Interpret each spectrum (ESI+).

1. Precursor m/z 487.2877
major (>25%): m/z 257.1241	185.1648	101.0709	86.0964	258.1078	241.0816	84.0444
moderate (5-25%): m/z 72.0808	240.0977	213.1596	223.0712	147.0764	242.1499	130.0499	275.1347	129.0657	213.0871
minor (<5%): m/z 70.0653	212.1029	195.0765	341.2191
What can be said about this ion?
Ion C21H39N6O7+, likely [M+H]+ of C21H38N6O7; structure open. Class: Polypeptides. (p = 0.99). RT 2.2 min.
Peaks: 275.1347 = C10H19N4O5+; 258.1078 = C10H16N3O5+; 257.1241 = C10H17N4O4+; 242.1499 = C11H20N3O3+; 241.0816 = C10H13N2O5+; 240.0977 = C10H14N3O4+; 223.0712 = C10H11N2O4+; 213.1596 = C11H21N2O2+; 213.0871 = C9H13N2O4+; 185.1648 = C10H21N2O+; 147.0764 = C5H11N2O3+; 130.0499 = C5H8NO3+; 129.0657 = C5H9N2O2+; 101.0709 = C4H9N2O+; 86.0964 = C5H12N+; 84.0444 = C4H6NO+; 72.0808 = C4H10N+; 70.0653 = C4H8N+
Ranked candidates for C21H38N6O7 [M+H]+: CC(C)CC(NC(=O)C(N)C(C)C)C(=O)NC(CCC(N)=O)C(=O)NC(CCC(N)=O)C(=O)O (in silico) (14%); CCC(C)C(NC(=O)C(N)C(C)C)C(=O)NC(CCC(N)=O)C(=O)NC(CCC(N)=O)C(=O)O (in silico) (9%); something else (77%)

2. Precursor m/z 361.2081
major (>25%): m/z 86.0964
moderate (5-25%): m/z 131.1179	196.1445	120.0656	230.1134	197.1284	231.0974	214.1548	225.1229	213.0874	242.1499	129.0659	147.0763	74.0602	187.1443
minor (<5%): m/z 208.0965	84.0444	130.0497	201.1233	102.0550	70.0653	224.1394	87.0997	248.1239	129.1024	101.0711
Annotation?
Ion C15H29N4O6+, likely [M+H]+ of C15H28N4O6; structure open. (p = 0.95). RT 2.2 min.
Peaks: 242.1499 = C11H20N3O3+; 231.0974 = C9H15N2O5+; 230.1134 = C9H16N3O4+; 225.1229 = C11H17N2O3+; 224.1394 = C11H18N3O2+; 214.1548 = C10H20N3O2+; 213.0874 = C9H13N2O4+; 201.1233 = C9H17N2O3+; 197.1284 = C10H17N2O2+; 196.1445 = C10H18N3O+; 187.1443 = C9H19N2O2+; 147.0763 = C5H11N2O3+; 131.1179 = C6H15N2O+; 130.0497 = C5H8NO3+; 129.0659 = C5H9N2O2+; 120.0656 = C4H10NO3+; 102.0550 = C4H8NO2+; 86.0964 = C5H12N+; 84.0444 = C4H6NO+; 74.0602 = C3H8NO+; 70.0653 = C4H8N+
Ranked candidates for C15H28N4O6 [M+H]+: Gln-Leu-Thr, CC(C)CC(NC(=O)C(N)CCC(N)=O)C(=O)NC(C(=O)O)C(C)O (11%); Gln-Ile-Thr, CCC(C)C(NC(=O)C(N)CCC(N)=O)C(=O)NC(C(=O)O)C(C)O (8%); something else (81%)

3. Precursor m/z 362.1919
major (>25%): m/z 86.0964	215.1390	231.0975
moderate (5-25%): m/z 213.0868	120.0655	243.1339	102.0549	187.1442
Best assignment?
Ion C15H28N3O7+, likely [M+H]+ of C15H27N3O7; structure open. Class: Polypeptides. (p = 0.99). RT 2.2 min.
Peaks: 243.1339 = C11H19N2O4+; 231.0975 = C9H15N2O5+; 215.1390 = C10H19N2O3+; 213.0868 = C9H13N2O4+; 187.1442 = C9H19N2O2+; 120.0655 = C4H10NO3+; 102.0549 = C4H8NO2+; 86.0964 = C5H12N+
Ranked candidates for C15H27N3O7 [M+H]+: Leu-Glu-Thr, CC(C)CC(N)C(=O)NC(CCC(=O)O)C(=O)NC(C(=O)O)C(C)O (7%); Ile-Glu-Thr, CCC(C)C(N)C(=O)NC(CCC(=O)O)C(=O)NC(C(=O)O)C(C)O (3%); something else (90%)

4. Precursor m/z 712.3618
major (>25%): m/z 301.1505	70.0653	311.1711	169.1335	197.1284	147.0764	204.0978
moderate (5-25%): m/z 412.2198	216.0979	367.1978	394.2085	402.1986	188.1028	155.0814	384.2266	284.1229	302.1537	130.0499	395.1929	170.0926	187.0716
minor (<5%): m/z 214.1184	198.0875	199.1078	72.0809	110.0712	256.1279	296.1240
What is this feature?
C39H47FN7O5+ fits the precursor and fragments; [M+H]+ of C39H46FN7O5. Structure not assigned. RT 2.3 min.
Peaks: 402.1986 = C25H25FN3O+; 395.1929 = C27H24FN2+; 394.2085 = C18H28N5O5+; 367.1978 = C17H27N4O5+; 311.1711 = C14H23N4O4+; 301.1505 = C12H21N4O5+; 296.1240 = C13H18N3O5+; 216.0979 = C8H14N3O4+; 214.1184 = C9H16N3O3+; 204.0978 = C7H14N3O4+; 199.1078 = C9H15N2O3+; 197.1284 = C10H17N2O2+; 188.1028 = C7H14N3O3+; 169.1335 = C9H17N2O+; 155.0814 = C7H11N2O2+; 147.0764 = C5H11N2O3+; 130.0499 = C5H8NO3+; 110.0712 = C5H8N3+; 72.0809 = C4H10N+; 70.0653 = C4H8N+

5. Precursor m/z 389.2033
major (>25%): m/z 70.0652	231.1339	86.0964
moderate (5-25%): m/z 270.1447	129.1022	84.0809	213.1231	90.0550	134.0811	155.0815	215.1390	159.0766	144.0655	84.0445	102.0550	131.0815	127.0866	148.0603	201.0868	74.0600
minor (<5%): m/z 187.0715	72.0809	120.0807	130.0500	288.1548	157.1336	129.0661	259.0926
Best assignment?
Ion C16H29N4O7+, likely [M+H]+ of C16H28N4O7; structure open. Class: Polypeptides. (p = 0.98). RT 2.3 min.
Peaks: 270.1447 = C12H20N3O4+; 231.1339 = C10H19N2O4+; 215.1390 = C10H19N2O3+; 213.1231 = C10H17N2O3+; 201.0868 = C8H13N2O4+; 187.0715 = C7H11N2O4+; 159.0766 = C6H11N2O3+; 155.0815 = C7H11N2O2+; 148.0603 = C5H10NO4+; 144.0655 = C6H10NO3+; 134.0811 = C5H12NO3+; 131.0815 = C5H11N2O2+; 130.0500 = C5H8NO3+; 129.1022 = C6H13N2O+; 127.0866 = C6H11N2O+; 120.0807 = C8H10N+; 102.0550 = C4H8NO2+; 90.0550 = C3H8NO2+; 86.0964 = C5H12N+; 84.0809 = C5H10N+; 84.0445 = C4H6NO+; 74.0600 = C3H8NO+; 72.0809 = C4H10N+; 70.0652 = C4H8N+

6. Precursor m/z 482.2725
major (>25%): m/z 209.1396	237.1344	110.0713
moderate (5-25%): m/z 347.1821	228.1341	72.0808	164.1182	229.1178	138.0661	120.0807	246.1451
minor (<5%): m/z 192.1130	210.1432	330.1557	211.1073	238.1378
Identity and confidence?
Ion C21H36N7O6+, likely [M+H]+ of C21H35N7O6; structure open. (p = 0.94). RT 2.3 min.
Peaks: 347.1821 = C16H23N6O3+; 246.1451 = C10H20N3O4+; 237.1344 = C11H17N4O2+; 229.1178 = C10H17N2O4+; 228.1341 = C10H18N3O3+; 209.1396 = C10H17N4O+; 192.1130 = C10H14N3O+; 164.1182 = C9H14N3+; 138.0661 = C6H8N3O+; 120.0807 = C8H10N+; 110.0713 = C5H8N3+; 72.0808 = C4H10N+

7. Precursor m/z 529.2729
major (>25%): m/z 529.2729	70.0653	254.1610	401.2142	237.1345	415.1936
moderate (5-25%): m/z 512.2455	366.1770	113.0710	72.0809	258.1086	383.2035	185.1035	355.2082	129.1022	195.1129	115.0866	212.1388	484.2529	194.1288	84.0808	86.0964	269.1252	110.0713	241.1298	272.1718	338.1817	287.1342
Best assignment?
Best ion formula, uncertain: C21H37N8O8+. (p = 0.76). RT 2.3 min.
Peaks: 529.2729 = precursor; 512.2455 = C21H34N7O8+; 484.2529 = C20H34N7O7+; 415.1936 = C16H27N6O7+; 401.2142 = C16H29N6O6+; 383.2035 = C16H27N6O5+; 366.1770 = C16H24N5O5+; 287.1342 = C11H19N4O5+; 272.1718 = C11H22N5O3+; 258.1086 = C10H16N3O5+; 254.1610 = C11H20N5O2+; 241.1298 = C10H17N4O3+; 237.1345 = C11H17N4O2+; 212.1388 = C10H18N3O2+; 195.1129 = C10H15N2O2+; 194.1288 = C10H16N3O+; 185.1035 = C7H13N4O2+; 129.1022 = C6H13N2O+; 115.0866 = C5H11N2O+; 113.0710 = C5H9N2O+; 110.0713 = C5H8N3+; 86.0964 = C5H12N+; 84.0808 = C5H10N+; 72.0809 = C4H10N+; 70.0653 = C4H8N+

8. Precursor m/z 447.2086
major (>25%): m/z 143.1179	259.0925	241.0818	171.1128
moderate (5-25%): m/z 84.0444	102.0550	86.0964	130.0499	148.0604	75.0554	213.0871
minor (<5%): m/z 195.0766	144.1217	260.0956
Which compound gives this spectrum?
Ion C18H31N4O9+, likely [M+H]+ of C18H30N4O9; structure open. (p = 0.99). RT 2.3 min.
Peaks: 259.0925 = C10H15N2O6+; 241.0818 = C10H13N2O5+; 213.0871 = C9H13N2O4+; 171.1128 = C8H15N2O2+; 148.0604 = C5H10NO4+; 143.1179 = C7H15N2O+; 130.0499 = C5H8NO3+; 102.0550 = C4H8NO2+; 86.0964 = C5H12N+; 84.0444 = C4H6NO+; 75.0554 = C2H7N2O+
Ranked candidates for C18H30N4O9 [M+H]+: CCC(C)C(NC(=O)CN)C(=O)NC(CCC(=O)O)C(=O)NC(CCC(=O)O)C(=O)O (in silico) (9%); CC(C)CC(NC(=O)CN)C(=O)NC(CCC(=O)O)C(=O)NC(CCC(=O)O)C(=O)O (in silico) (4%); something else (87%)

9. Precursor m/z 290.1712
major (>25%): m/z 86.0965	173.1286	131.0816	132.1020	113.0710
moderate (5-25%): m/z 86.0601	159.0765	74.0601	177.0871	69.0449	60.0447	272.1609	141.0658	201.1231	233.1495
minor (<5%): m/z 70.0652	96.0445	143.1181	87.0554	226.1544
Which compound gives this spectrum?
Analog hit: Ser-Ile | CCC(C)C(NC(=O)C(N)CO)C(=O)O | [M+H]+ | delta +71.0371 | +C3H5NO. 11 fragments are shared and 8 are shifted. Likely C12H23N3O5, observed as [M+H]+. The formula is firmer than the structure. RT 2.4 min.
Peaks: 272.1609 = C12H22N3O4+; 226.1544 = C11H20N3O2+; 201.1231 = C9H17N2O3+; 173.1286 = C8H17N2O2+; 159.0765 = C6H11N2O3+; 143.1181 = C7H15N2O+; 132.1020 = C6H14NO2+; 131.0816 = C5H11N2O2+; 87.0554 = C3H7N2O+; 86.0965 = C5H12N+; 74.0601 = C3H8NO+; 70.0652 = C4H8N+; 60.0447 = C2H6NO+

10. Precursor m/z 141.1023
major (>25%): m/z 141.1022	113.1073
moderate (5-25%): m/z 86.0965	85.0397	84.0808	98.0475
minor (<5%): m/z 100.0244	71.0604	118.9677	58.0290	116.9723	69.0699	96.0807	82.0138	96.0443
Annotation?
The ion is C7H13N2O+. Possibly formed in the source. (p = 0.99). RT 2.4 min.
Peaks: 141.1022 = precursor; 113.1073 = C6H13N2+; 96.0807 = C6H10N+; 96.0443 = C5H6NO+; 86.0965 = C5H12N+; 85.0397 = C3H5N2O+; 84.0808 = C5H10N+; 71.0604 = C3H7N2+; 69.0699 = C5H9+; 58.0290 = C2H4NO+

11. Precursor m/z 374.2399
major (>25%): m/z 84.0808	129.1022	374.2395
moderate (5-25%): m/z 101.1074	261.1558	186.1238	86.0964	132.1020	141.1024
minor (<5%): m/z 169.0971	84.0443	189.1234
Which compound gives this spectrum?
Ion C16H32N5O5+, likely [M+H]+ of C16H31N5O5; structure open. Class: Polypeptides. (p = 0.95). RT 2.4 min.
Peaks: 374.2395 = precursor; 261.1558 = C10H21N4O4+; 186.1238 = C8H16N3O2+; 169.0971 = C8H13N2O2+; 141.1024 = C7H13N2O+; 132.1020 = C6H14NO2+; 129.1022 = C6H13N2O+; 101.1074 = C5H13N2+; 86.0964 = C5H12N+; 84.0808 = C5H10N+
Ranked candidates for C16H31N5O5 [M+H]+: CC(C)CC(NC(=O)CNC(=O)C(N)CCCCN)C(=O)NCC(=O)O (in silico) (15%); something else (85%)

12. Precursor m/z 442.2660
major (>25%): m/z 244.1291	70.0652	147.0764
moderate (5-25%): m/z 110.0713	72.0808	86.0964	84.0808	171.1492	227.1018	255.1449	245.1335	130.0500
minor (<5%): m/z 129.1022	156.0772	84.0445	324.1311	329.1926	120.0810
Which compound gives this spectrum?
Ion C20H36N5O6+, likely [M+H]+ of C20H35N5O6; structure open. (p = 0.96). RT 2.4 min.
Peaks: 255.1449 = C11H19N4O3+; 244.1291 = C10H18N3O4+; 227.1018 = C10H15N2O4+; 171.1492 = C9H19N2O+; 156.0772 = C6H10N3O2+; 147.0764 = C5H11N2O3+; 130.0500 = C5H8NO3+; 129.1022 = C6H13N2O+; 110.0713 = C5H8N3+; 86.0964 = C5H12N+; 84.0808 = C5H10N+; 72.0808 = C4H10N+; 70.0652 = C4H8N+
Ranked candidates for C20H35N5O6 [M+H]+: CC(C)C(N)C(=O)NC(C(=O)N1CCCC1C(=O)NC(CCC(N)=O)C(=O)O)C(C)C (in silico) (17%); something else (83%)

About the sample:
Organism listed for the study: Mammalia
MS platform: Q Exactive
Study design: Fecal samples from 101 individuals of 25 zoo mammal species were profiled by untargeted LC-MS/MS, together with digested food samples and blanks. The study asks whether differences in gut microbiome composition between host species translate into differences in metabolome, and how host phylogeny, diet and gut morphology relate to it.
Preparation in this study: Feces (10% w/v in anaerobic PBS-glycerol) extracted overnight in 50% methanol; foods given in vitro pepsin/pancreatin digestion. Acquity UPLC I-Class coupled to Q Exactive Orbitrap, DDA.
Method: LC-MS/MS, Q Exactive, DDA
Material: in vitro digested food
Extract: 50% methanol
Data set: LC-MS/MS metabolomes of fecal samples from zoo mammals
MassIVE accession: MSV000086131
